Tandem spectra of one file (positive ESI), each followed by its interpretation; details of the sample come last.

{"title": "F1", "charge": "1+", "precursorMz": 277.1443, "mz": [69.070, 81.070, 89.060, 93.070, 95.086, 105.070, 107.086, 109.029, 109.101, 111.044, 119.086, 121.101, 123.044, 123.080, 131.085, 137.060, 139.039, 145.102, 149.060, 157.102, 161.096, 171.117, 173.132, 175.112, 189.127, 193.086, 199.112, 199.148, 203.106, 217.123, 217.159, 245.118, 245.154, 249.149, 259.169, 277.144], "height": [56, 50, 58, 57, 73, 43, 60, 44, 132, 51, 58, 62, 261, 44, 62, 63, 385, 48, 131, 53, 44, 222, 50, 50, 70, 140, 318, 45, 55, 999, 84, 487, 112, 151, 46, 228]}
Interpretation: Composition C16H21O4+; not identified further. (p = 1.00). Observed at 539 s.
Fragment ions: 69.070 = C5H9+; 81.070 = C6H9+; 93.070 = C7H9+; 95.086 = C7H11+; 105.070 = C8H9+; 107.086 = C8H11+; 109.029 = C6H5O2+; 109.101 = C8H13+; 111.044 = C6H7O2+; 119.086 = C9H11+; 121.101 = C9H13+; 123.044 = C7H7O2+; 131.085 = C10H11+; 137.060 = C8H9O2+; 139.039 = C7H7O3+; 145.102 = C11H13+; 149.060 = C9H9O2+; 157.102 = C12H13+; 161.096 = C11H13O+; 171.117 = C13H15+; 173.132 = C13H17+; 175.112 = C12H15O+; 189.127 = C13H17O+ (loss of C3H4O3); 193.086 = C11H13O3+ (loss of C5H8O); 199.112 = C14H15O+ (loss of C2H6O3); 199.148 = C15H19+ (loss of CH2O4); 203.106 = C13H15O2+ (loss of C3H6O2); 217.123 = C14H17O2+ (loss of C2H4O2); 245.118 = C15H17O3+ (loss of CH4O); 249.149 = C15H21O3+ (loss of CO); 277.144 = precursor

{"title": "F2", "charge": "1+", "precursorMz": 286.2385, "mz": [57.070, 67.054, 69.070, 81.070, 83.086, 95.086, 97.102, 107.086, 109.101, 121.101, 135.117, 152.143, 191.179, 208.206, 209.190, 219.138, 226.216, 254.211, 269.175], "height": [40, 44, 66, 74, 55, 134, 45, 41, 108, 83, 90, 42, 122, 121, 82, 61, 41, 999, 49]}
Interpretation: Likely formula C16H31NO3 ([M+H]+, ion C16H32NO3+). (p = 0.97). Observed at 539 s.
Fragment ions: 57.070 = C4H9+; 67.054 = C5H7+; 69.070 = C5H9+; 81.070 = C6H9+; 83.086 = C6H11+; 95.086 = C7H11+; 97.102 = C7H13+; 107.086 = C8H11+; 109.101 = C8H13+; 121.101 = C9H13+; 135.117 = C10H15+; 152.143 = C10H18N+; 191.179 = C14H23+ (loss of C2H9NO3); 208.206 = C14H26N+ (loss of C2H6O3); 209.190 = C14H25O+ (loss of C2H7NO2); 226.216 = C14H28NO+ (loss of C2H4O2); 254.211 = C15H28NO2+ (loss of CH4O)

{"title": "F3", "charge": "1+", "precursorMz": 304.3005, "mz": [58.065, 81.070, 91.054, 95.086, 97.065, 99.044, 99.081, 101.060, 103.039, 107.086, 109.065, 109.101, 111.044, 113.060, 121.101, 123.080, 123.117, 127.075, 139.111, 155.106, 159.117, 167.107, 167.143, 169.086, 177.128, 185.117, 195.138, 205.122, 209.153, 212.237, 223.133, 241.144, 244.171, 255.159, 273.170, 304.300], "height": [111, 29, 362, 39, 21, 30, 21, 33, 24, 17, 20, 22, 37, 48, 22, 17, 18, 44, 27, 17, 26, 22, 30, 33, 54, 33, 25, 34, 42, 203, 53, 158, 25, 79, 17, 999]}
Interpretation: Composition C21H38N+; not identified further. Likely class: Benzene and substituted derivatives. (p = 1.00). Observed at 539 s.
Fragment ions: 58.065 = C3H8N+; 81.070 = C6H9+; 91.054 = C7H7+; 95.086 = C7H11+; 107.086 = C8H11+; 109.101 = C8H13+; 121.101 = C9H13+; 123.117 = C9H15+; 159.117 = C12H15+; 212.237 = C14H30N+ (loss of C7H8); 304.300 = precursor

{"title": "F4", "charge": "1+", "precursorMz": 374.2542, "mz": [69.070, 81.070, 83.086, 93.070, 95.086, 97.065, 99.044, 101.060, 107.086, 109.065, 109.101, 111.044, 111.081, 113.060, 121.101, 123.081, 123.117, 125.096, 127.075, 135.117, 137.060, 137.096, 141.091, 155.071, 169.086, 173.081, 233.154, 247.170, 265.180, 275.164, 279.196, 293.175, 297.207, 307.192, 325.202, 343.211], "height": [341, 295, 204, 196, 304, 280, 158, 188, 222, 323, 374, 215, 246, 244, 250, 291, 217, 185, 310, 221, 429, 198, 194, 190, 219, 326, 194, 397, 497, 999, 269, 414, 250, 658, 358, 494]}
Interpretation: Likely formula C19H32O6 ([M+NH4]+, ion C19H36NO6+). (p = 0.92). Observed at 548 s.
Fragment ions: 69.070 = C5H9+; 81.070 = C6H9+; 83.086 = C6H11+; 93.070 = C7H9+; 95.086 = C7H11+; 97.065 = C6H9O+; 99.044 = C5H7O2+; 101.060 = C5H9O2+; 107.086 = C8H11+; 109.065 = C7H9O+; 109.101 = C8H13+; 111.044 = C6H7O2+; 111.081 = C7H11O+; 113.060 = C6H9O2+; 121.101 = C9H13+; 123.117 = C9H15+; 125.096 = C8H13O+; 127.075 = C7H11O2+; 135.117 = C10H15+; 137.060 = C8H9O2+; 137.096 = C9H13O+; 141.091 = C8H13O2+; 155.071 = C8H11O3+; 169.086 = C9H13O3+; 173.081 = C8H13O4+; 247.170 = C16H23O2+; 265.180 = C16H25O3+; 275.164 = C17H23O3+ (loss of C2H13NO3); 279.196 = C17H27O3+ (loss of C2H9NO3); 293.175 = C17H25O4+ (loss of C2H11NO2); 297.207 = C17H29O4+ (loss of C2H7NO2); 307.192 = C18H27O4+ (loss of CH9NO2); 325.202 = C18H29O5+ (loss of CH7NO); 343.211 = C18H31O6+ (loss of CH5N)

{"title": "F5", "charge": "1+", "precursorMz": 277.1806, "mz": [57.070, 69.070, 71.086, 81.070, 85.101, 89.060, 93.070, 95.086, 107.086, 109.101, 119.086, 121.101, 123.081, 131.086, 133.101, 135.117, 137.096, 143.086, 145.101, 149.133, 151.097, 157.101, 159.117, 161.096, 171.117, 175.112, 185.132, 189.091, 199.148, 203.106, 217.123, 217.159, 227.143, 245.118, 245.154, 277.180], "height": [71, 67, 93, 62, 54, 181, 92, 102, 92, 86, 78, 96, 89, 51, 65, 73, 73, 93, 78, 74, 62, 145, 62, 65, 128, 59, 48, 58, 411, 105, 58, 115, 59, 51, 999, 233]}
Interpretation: Composition C17H25O3+; not identified further. (p = 1.00). Observed at 550 s.
Fragment ions: 57.070 = C4H9+; 69.070 = C5H9+; 71.086 = C5H11+; 81.070 = C6H9+; 85.101 = C6H13+; 93.070 = C7H9+; 95.086 = C7H11+; 107.086 = C8H11+; 109.101 = C8H13+; 119.086 = C9H11+; 121.101 = C9H13+; 131.086 = C10H11+; 133.101 = C10H13+; 135.117 = C10H15+; 137.096 = C9H13O+; 143.086 = C11H11+; 145.101 = C11H13+; 149.133 = C11H17+; 157.101 = C12H13+; 159.117 = C12H15+; 161.096 = C11H13O+; 171.117 = C13H15+; 175.112 = C12H15O+; 185.132 = C14H17+ (loss of C3H8O3); 189.091 = C12H13O2+ (loss of C5H12O); 199.148 = C15H19+ (loss of C2H6O3); 203.106 = C13H15O2+ (loss of C4H10O); 217.123 = C14H17O2+ (loss of C3H8O); 217.159 = C15H21O+ (loss of C2H4O2); 227.143 = C16H19O+ (loss of CH6O2); 245.154 = C16H21O2+ (loss of CH4O); 277.180 = precursor

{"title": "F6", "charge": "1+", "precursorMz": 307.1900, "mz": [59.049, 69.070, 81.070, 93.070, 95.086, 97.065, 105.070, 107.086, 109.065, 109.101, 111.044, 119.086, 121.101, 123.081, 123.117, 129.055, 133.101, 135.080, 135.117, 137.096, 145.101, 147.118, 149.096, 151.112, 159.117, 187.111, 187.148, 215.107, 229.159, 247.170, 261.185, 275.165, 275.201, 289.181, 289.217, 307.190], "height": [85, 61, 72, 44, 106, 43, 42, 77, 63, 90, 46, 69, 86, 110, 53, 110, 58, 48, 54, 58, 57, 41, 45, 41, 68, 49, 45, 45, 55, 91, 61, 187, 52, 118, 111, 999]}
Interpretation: Composition C18H27O4+; not identified further. (p = 1.00). Observed at 549 s.
Fragment ions: 59.049 = C3H7O+; 69.070 = C5H9+; 81.070 = C6H9+; 93.070 = C7H9+; 95.086 = C7H11+; 97.065 = C6H9O+; 105.070 = C8H9+; 107.086 = C8H11+; 109.065 = C7H9O+; 109.101 = C8H13+; 111.044 = C6H7O2+; 119.086 = C9H11+; 121.101 = C9H13+; 123.117 = C9H15+; 129.055 = C6H9O3+; 133.101 = C10H13+; 135.080 = C9H11O+; 135.117 = C10H15+; 137.096 = C9H13O+; 145.101 = C11H13+; 147.118 = C11H15+; 149.096 = C10H13O+; 151.112 = C10H15O+; 159.117 = C12H15+; 187.111 = C13H15O+; 187.148 = C14H19+; 229.159 = C16H21O+ (loss of C2H6O3); 247.170 = C16H23O2+ (loss of C2H4O2); 261.185 = C17H25O2+ (loss of CH2O2); 275.165 = C17H23O3+ (loss of CH4O); 289.181 = C18H25O3+ (loss of H2O); 307.190 = precursor

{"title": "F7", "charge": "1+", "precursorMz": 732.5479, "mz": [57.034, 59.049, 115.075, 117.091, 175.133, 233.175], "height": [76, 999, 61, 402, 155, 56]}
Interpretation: C36H74O13, seen as [M+NH4]+; assigned to PPG (12), CC(O)COC(C)COC(C)COC(C)COC(C)COC(C)COC(C)COC(C)COC(C)COC(C)COC(C)COC(C)CO. Likely class: Organooxygen compounds. (p = 0.95). Observed at 544 s.
Structure candidates for C36H74O13 [M+NH4]+, most likely first: PPG (12), CC(O)COC(C)COC(C)COC(C)COC(C)COC(C)COC(C)COC(C)COC(C)COC(C)COC(C)COC(C)CO (0.95); none of these (0.05)
Fragment ions: 57.034 = C3H5O+; 59.049 = C3H7O+; 115.075 = C6H11O2+; 117.091 = C6H13O2+; 175.133 = C9H19O3+; 233.175 = C12H25O4+

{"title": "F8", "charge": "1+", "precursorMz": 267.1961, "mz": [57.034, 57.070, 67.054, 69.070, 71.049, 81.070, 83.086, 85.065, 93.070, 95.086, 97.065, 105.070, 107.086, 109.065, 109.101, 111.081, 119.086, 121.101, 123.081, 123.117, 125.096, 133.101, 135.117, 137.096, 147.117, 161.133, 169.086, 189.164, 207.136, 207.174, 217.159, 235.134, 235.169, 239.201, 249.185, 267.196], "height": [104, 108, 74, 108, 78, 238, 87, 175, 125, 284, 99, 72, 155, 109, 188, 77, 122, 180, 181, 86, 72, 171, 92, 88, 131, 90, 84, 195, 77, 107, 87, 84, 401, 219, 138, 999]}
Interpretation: Composition C16H27O3+; not identified further. (p = 1.00). Observed at 545 s.
Fragment ions: 57.034 = C3H5O+; 57.070 = C4H9+; 67.054 = C5H7+; 69.070 = C5H9+; 71.049 = C4H7O+; 81.070 = C6H9+; 83.086 = C6H11+; 85.065 = C5H9O+; 93.070 = C7H9+; 95.086 = C7H11+; 97.065 = C6H9O+; 105.070 = C8H9+; 107.086 = C8H11+; 109.065 = C7H9O+; 109.101 = C8H13+; 111.081 = C7H11O+; 119.086 = C9H11+; 121.101 = C9H13+; 123.117 = C9H15+; 125.096 = C8H13O+; 133.101 = C10H13+; 135.117 = C10H15+; 137.096 = C9H13O+; 147.117 = C11H15+; 161.133 = C12H17+; 169.086 = C9H13O3+ (loss of C7H14); 189.164 = C14H21+ (loss of C2H6O3); 207.174 = C14H23O+ (loss of C2H4O2); 217.159 = C15H21O+ (loss of CH6O2); 235.169 = C15H23O2+ (loss of CH4O); 239.201 = C15H27O2+ (loss of CO); 249.185 = C16H25O2+ (loss of H2O); 267.196 = precursor

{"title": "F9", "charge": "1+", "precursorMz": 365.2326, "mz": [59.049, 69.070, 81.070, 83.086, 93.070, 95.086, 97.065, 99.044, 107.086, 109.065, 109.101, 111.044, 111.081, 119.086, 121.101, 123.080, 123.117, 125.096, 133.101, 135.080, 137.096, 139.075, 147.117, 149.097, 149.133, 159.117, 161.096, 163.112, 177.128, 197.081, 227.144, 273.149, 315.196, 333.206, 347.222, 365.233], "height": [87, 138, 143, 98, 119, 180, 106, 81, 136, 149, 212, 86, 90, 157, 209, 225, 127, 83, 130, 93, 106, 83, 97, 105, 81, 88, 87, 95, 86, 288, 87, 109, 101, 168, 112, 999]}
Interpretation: Tentative composition C21H33O5+. (p = 0.79). Observed at 557 s.
Fragment ions: 59.049 = C3H7O+; 69.070 = C5H9+; 81.070 = C6H9+; 83.086 = C6H11+; 93.070 = C7H9+; 95.086 = C7H11+; 97.065 = C6H9O+; 99.044 = C5H7O2+; 107.086 = C8H11+; 109.065 = C7H9O+; 109.101 = C8H13+; 111.044 = C6H7O2+; 111.081 = C7H11O+; 119.086 = C9H11+; 121.101 = C9H13+; 123.117 = C9H15+; 125.096 = C8H13O+; 133.101 = C10H13+; 135.080 = C9H11O+; 137.096 = C9H13O+; 139.075 = C8H11O2+; 147.117 = C11H15+; 149.097 = C10H13O+; 149.133 = C11H17+; 159.117 = C12H15+; 161.096 = C11H13O+; 163.112 = C11H15O+; 177.128 = C12H17O+; 197.081 = C10H13O4+; 315.196 = C20H27O3+ (loss of CH6O2); 333.206 = C20H29O4+ (loss of CH4O); 347.222 = C21H31O4+ (loss of H2O); 365.233 = precursor

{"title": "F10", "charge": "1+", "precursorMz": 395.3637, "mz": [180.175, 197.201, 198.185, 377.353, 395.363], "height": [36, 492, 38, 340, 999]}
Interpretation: Tentative composition C24H47N2O2+. (p = 0.78). Observed at 541 s.
Fragment ions: 180.175 = C12H22N+; 197.201 = C12H25N2+; 198.185 = C12H24NO+; 377.353 = C24H45N2O+ (loss of H2O); 395.363 = precursor

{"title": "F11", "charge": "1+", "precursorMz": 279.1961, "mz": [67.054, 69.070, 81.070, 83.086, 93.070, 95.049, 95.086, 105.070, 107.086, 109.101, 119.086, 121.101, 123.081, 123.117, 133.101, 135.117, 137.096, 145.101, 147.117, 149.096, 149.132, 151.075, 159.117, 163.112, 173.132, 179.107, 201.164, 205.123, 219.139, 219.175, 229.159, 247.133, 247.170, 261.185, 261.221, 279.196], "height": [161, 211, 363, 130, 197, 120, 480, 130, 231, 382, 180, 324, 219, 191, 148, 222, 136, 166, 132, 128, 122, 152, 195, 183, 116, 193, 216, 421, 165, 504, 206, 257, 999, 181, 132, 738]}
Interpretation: Composition C17H27O3+; not identified further. (p = 1.00). Observed at 556 s.
Fragment ions: 67.054 = C5H7+; 69.070 = C5H9+; 81.070 = C6H9+; 83.086 = C6H11+; 93.070 = C7H9+; 95.049 = C6H7O+; 95.086 = C7H11+; 105.070 = C8H9+; 107.086 = C8H11+; 109.101 = C8H13+; 119.086 = C9H11+; 121.101 = C9H13+; 123.117 = C9H15+; 133.101 = C10H13+; 135.117 = C10H15+; 137.096 = C9H13O+; 145.101 = C11H13+; 147.117 = C11H15+; 149.096 = C10H13O+; 149.132 = C11H17+; 151.075 = C9H11O2+; 159.117 = C12H15+; 163.112 = C11H15O+; 173.132 = C13H17+; 179.107 = C11H15O2+; 201.164 = C15H21+ (loss of C2H6O3); 205.123 = C13H17O2+ (loss of C4H10O); 219.175 = C15H23O+ (loss of C2H4O2); 229.159 = C16H21O+ (loss of CH6O2); 247.170 = C16H23O2+ (loss of CH4O); 261.185 = C17H25O2+ (loss of H2O); 279.196 = precursor

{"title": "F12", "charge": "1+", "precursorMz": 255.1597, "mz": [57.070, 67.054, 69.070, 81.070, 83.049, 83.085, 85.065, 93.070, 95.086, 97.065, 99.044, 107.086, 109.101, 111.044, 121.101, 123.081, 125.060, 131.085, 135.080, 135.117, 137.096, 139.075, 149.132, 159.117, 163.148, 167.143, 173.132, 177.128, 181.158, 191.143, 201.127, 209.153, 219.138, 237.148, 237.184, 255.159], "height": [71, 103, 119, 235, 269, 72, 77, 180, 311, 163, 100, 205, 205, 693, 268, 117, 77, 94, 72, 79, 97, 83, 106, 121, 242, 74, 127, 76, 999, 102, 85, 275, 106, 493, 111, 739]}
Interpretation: Composition C14H23O4+; not identified further. (p = 1.00). Observed at 545 s.
Fragment ions: 57.070 = C4H9+; 67.054 = C5H7+; 69.070 = C5H9+; 81.070 = C6H9+; 83.049 = C5H7O+; 83.085 = C6H11+; 85.065 = C5H9O+; 93.070 = C7H9+; 95.086 = C7H11+; 97.065 = C6H9O+; 99.044 = C5H7O2+; 107.086 = C8H11+; 109.101 = C8H13+; 111.044 = C6H7O2+; 121.101 = C9H13+; 125.060 = C7H9O2+; 131.085 = C10H11+; 135.080 = C9H11O+; 135.117 = C10H15+; 137.096 = C9H13O+; 139.075 = C8H11O2+; 149.132 = C11H17+; 159.117 = C12H15+ (loss of C2H8O4); 163.148 = C12H19+ (loss of C2H4O4); 167.143 = C11H19O+ (loss of C3H4O3); 173.132 = C13H17+ (loss of CH6O4); 177.128 = C12H17O+ (loss of C2H6O3); 181.158 = C12H21O+ (loss of C2H2O3); 191.143 = C13H19O+ (loss of CH2O2 + H2O); 201.127 = C14H17O+ (loss of 3 H2O); 209.153 = C13H21O2+ (loss of CH2O2); 219.138 = C14H19O2+ (loss of 2 H2O); 237.148 = C14H21O3+ (loss of H2O); 255.159 = precursor

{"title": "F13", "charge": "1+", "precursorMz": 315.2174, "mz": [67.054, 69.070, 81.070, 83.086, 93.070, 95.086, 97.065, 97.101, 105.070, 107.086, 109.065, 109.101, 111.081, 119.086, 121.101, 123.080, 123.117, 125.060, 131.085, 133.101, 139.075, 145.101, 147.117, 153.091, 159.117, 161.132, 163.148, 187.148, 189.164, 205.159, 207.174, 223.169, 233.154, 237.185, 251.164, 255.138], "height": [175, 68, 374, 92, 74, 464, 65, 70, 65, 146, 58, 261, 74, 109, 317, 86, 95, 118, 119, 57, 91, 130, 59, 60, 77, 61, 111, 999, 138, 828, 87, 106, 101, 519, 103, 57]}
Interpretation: Likely formula C17H30O5 ([M+H]+, ion C17H31O5+). (p = 0.99). Observed at 543 s.
Fragment ions: 67.054 = C5H7+; 69.070 = C5H9+; 81.070 = C6H9+; 83.086 = C6H11+; 93.070 = C7H9+; 95.086 = C7H11+; 97.065 = C6H9O+; 97.101 = C7H13+; 105.070 = C8H9+; 107.086 = C8H11+; 109.065 = C7H9O+; 109.101 = C8H13+; 111.081 = C7H11O+; 119.086 = C9H11+; 121.101 = C9H13+; 123.117 = C9H15+; 125.060 = C7H9O2+; 131.085 = C10H11+; 133.101 = C10H13+; 139.075 = C8H11O2+; 145.101 = C11H13+; 147.117 = C11H15+; 153.091 = C9H13O2+; 159.117 = C12H15+; 161.132 = C12H17+; 163.148 = C12H19+; 187.148 = C14H19+; 189.164 = C14H21+; 205.159 = C14H21O+; 207.174 = C14H23O+; 223.169 = C14H23O2+ (loss of C3H8O3); 233.154 = C15H21O2+ (loss of C2H10O3); 237.185 = C15H25O2+ (loss of C2H6O3); 251.164 = C15H23O3+ (loss of C2H8O2)

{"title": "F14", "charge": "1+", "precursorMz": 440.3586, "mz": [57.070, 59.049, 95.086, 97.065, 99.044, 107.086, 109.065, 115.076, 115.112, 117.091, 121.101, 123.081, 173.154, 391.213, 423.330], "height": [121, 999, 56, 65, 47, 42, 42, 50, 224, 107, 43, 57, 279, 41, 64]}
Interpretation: Likely formula C22H46O7 ([M+NH4]+, ion C22H50NO7+). Likely class: Organooxygen compounds. (p = 0.93). Observed at 555 s.
Structure candidates for C22H46O7 [M+NH4]+, most likely first: CCCCOCC(C)OCC(C)OCC(C)OCC(C)OCC(C)OCC(C)O (0.44); CCCCOC(C)COC(C)COC(C)COC(C)COC(C)COC(C)CO (0.14); CC(C)COC(C)COC(C)COC(C)COC(C)COC(C)COC(C)CO (0.05); none of these (0.37)
Fragment ions: 57.070 = C4H9+; 59.049 = C3H7O+; 95.086 = C7H11+; 97.065 = C6H9O+; 99.044 = C5H7O2+; 107.086 = C8H11+; 109.065 = C7H9O+; 115.076 = C6H11O2+; 115.112 = C7H15O+; 117.091 = C6H13O2+; 121.101 = C9H13+; 173.154 = C10H21O2+

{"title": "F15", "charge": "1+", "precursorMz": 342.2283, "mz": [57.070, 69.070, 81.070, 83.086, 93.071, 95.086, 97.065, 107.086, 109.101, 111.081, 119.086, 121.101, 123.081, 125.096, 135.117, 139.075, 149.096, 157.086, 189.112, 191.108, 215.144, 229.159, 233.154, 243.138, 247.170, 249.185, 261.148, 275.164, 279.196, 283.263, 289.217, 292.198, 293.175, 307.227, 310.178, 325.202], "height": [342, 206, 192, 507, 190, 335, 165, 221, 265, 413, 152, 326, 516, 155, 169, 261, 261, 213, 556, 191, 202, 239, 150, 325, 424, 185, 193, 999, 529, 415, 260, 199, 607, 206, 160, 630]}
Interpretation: Likely formula C18H28O5 ([M+NH4]+, ion C18H32NO5+). (p = 0.93). Observed at 550 s.
Fragment ions: 57.070 = C4H9+; 69.070 = C5H9+; 81.070 = C6H9+; 83.086 = C6H11+; 93.071 = C7H9+; 95.086 = C7H11+; 97.065 = C6H9O+; 107.086 = C8H11+; 109.101 = C8H13+; 111.081 = C7H11O+; 119.086 = C9H11+; 121.101 = C9H13+; 125.096 = C8H13O+; 135.117 = C10H15+; 139.075 = C8H11O2+; 149.096 = C10H13O+; 157.086 = C8H13O3+; 189.112 = C9H17O4+; 215.144 = C15H19O+; 229.159 = C16H21O+; 233.154 = C15H21O2+; 243.138 = C16H19O2+ (loss of C2H13NO3); 247.170 = C16H23O2+ (loss of C2H9NO3); 249.185 = C16H25O2+ (loss of C2H7NO3); 261.148 = C16H21O3+ (loss of C2H11NO2); 275.164 = C17H23O3+ (loss of CH9NO2); 279.196 = C17H27O3+ (loss of CH5NO2); 293.175 = C17H25O4+ (loss of CH7NO); 310.178 = C17H26O5+•; 325.202 = C18H29O5+ (loss of NH3)

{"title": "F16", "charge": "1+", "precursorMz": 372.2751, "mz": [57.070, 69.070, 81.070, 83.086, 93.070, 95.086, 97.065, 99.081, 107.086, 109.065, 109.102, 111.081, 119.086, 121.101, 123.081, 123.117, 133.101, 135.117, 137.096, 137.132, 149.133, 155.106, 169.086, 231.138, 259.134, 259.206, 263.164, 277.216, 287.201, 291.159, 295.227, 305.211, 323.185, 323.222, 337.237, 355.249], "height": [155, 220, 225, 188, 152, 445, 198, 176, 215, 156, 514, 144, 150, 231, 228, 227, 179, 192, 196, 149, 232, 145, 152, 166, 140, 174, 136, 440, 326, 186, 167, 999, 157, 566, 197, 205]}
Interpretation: Likely formula C20H34O5 ([M+NH4]+, ion C20H38NO5+). (p = 0.96). Observed at 557 s.
Fragment ions: 57.070 = C4H9+; 69.070 = C5H9+; 81.070 = C6H9+; 83.086 = C6H11+; 93.070 = C7H9+; 95.086 = C7H11+; 97.065 = C6H9O+; 99.081 = C6H11O+; 107.086 = C8H11+; 109.065 = C7H9O+; 109.102 = C8H13+; 111.081 = C7H11O+; 119.086 = C9H11+; 121.101 = C9H13+; 123.117 = C9H15+; 133.101 = C10H13+; 135.117 = C10H15+; 137.096 = C9H13O+; 137.132 = C10H17+; 149.133 = C11H17+; 155.106 = C9H15O2+; 169.086 = C9H13O3+; 259.206 = C18H27O+; 277.216 = C18H29O2+ (loss of C2H9NO3); 287.201 = C19H27O2+ (loss of CH11NO3); 295.227 = C18H31O3+ (loss of C2H7NO2); 305.211 = C19H29O3+ (loss of CH9NO2); 323.222 = C19H31O4+ (loss of CH7NO); 337.237 = C20H33O4+ (loss of H2O + NH3); 355.249 = C20H35O5+ (loss of NH3)

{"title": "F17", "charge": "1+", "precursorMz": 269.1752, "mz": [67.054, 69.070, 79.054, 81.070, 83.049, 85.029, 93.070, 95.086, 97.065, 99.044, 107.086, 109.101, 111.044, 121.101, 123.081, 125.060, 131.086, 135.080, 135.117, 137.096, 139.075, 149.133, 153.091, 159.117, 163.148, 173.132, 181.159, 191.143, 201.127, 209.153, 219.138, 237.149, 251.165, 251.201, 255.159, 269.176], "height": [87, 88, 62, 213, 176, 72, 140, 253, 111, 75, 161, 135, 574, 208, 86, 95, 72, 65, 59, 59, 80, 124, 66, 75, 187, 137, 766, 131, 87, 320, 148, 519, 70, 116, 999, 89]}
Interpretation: Composition C15H25O4+; not identified further. (p = 1.00). Observed at 543 s.
Fragment ions: 67.054 = C5H7+; 69.070 = C5H9+; 79.054 = C6H7+; 81.070 = C6H9+; 83.049 = C5H7O+; 85.029 = C4H5O2+; 93.070 = C7H9+; 95.086 = C7H11+; 97.065 = C6H9O+; 99.044 = C5H7O2+; 107.086 = C8H11+; 109.101 = C8H13+; 111.044 = C6H7O2+; 121.101 = C9H13+; 125.060 = C7H9O2+; 131.086 = C10H11+; 135.080 = C9H11O+; 135.117 = C10H15+; 137.096 = C9H13O+; 139.075 = C8H11O2+; 149.133 = C11H17+; 153.091 = C9H13O2+; 159.117 = C12H15+; 163.148 = C12H19+; 173.132 = C13H17+ (loss of C2H8O4); 181.159 = C12H21O+ (loss of C3H4O3); 191.143 = C13H19O+ (loss of C2H6O3); 201.127 = C14H17O+ (loss of CH8O3); 209.153 = C13H21O2+ (loss of C2H4O2); 219.138 = C14H19O2+ (loss of CH6O2); 237.149 = C14H21O3+ (loss of CH4O); 251.165 = C15H23O3+ (loss of H2O); 255.159 = C14H23O4+ (loss of CH2); 269.176 = precursor

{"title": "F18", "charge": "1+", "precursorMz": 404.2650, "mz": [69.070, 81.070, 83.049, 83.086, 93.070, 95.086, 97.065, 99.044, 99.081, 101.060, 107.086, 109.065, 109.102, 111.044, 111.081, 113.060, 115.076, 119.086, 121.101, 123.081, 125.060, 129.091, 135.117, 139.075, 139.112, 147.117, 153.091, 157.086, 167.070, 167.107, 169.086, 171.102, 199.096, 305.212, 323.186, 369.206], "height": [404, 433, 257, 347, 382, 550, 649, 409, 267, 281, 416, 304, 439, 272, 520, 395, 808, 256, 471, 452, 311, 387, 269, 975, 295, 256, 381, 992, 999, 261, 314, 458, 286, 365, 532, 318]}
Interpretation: Likely formula C20H34O7 ([M+NH4]+, ion C20H38NO7+). (p = 0.98). Observed at 550 s.
Fragment ions: 69.070 = C5H9+; 81.070 = C6H9+; 83.049 = C5H7O+; 83.086 = C6H11+; 93.070 = C7H9+; 95.086 = C7H11+; 97.065 = C6H9O+; 99.044 = C5H7O2+; 99.081 = C6H11O+; 101.060 = C5H9O2+; 107.086 = C8H11+; 109.065 = C7H9O+; 109.102 = C8H13+; 111.044 = C6H7O2+; 111.081 = C7H11O+; 113.060 = C6H9O2+; 115.076 = C6H11O2+; 119.086 = C9H11+; 121.101 = C9H13+; 125.060 = C7H9O2+; 129.091 = C7H13O2+; 135.117 = C10H15+; 139.075 = C8H11O2+; 139.112 = C9H15O+; 147.117 = C11H15+; 153.091 = C9H13O2+; 157.086 = C8H13O3+; 167.070 = C9H11O3+; 167.107 = C10H15O2+; 169.086 = C9H13O3+; 171.102 = C9H15O3+; 199.096 = C10H15O4+; 305.212 = C19H29O3+ (loss of CH9NO4); 323.186 = C18H27O5+ (loss of C2H11NO2)

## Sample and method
Listed for the study as a whole: environmental samples, Synechococcus
MS platform: Q Exactive
Study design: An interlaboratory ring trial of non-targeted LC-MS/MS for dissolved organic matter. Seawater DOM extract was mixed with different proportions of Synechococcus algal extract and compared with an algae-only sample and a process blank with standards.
Method: positive mode, Q Exactive, MS2 DDA
Material: marine DOM extract with 5 ug/mL algae extract added
Project: DOM LCMS Interlab Ring Trial - Lab 2
